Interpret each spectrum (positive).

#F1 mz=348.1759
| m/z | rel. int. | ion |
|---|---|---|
| 60.0449 | 32 | C2H6NO+ |
| 70.0657 | 33 | C4H8N+ |
| 74.0605 | 32 | C3H8NO+ |
| 84.0809 | 89 | C5H10N+ |
| 86.0965 | 100 | C5H12N+ |
| 126.0548 | 34 | C6H8NO2+ |
| 130.0864 | 25 | C6H12NO2+ |
| 132.1020 | 52 | C6H14NO2+ |
| 171.0764 | 35 | C7H11N2O3+ |
| 189.0871 | 67 | C7H13N2O4+ |
| 201.1231 | 46 | C9H17N2O3+ |
| 217.0825 | 48 | C8H13N2O5+ |
| 219.1342 | 22 | C9H19N2O4+ |
| 220.1339 | 33 | C13H18NO2+ |
ID: Likely formula C14H25N3O7 ([M+H]+, ion C14H26N3O7+). (p = 0.95). Retention time: 50 s.

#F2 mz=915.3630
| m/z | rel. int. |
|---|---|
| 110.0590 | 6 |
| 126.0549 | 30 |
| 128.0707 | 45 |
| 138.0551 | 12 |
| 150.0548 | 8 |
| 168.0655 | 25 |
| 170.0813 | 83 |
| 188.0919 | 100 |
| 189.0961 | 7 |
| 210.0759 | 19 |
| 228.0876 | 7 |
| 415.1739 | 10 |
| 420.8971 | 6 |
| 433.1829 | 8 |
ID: No annotation. Retention time: 62 s.

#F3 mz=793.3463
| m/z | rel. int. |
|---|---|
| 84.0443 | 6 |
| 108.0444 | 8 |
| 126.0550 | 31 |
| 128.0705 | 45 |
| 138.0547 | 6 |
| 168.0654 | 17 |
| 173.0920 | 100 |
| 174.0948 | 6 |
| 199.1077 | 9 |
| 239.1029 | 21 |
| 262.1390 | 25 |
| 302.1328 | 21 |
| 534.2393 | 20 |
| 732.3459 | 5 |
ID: Unassigned. Retention time: 70 s.

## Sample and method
Organism: Mus musculus
Acquired on: Q Exactive
Preparation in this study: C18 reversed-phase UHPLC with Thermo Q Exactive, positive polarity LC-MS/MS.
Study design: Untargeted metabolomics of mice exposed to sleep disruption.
Strain: C57BL/6N
Treatment: sleep disruption (group not specified)
Method: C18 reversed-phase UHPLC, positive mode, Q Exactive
Dataset: ONR MouseStudy
Keywords: Sleep disruption
Repository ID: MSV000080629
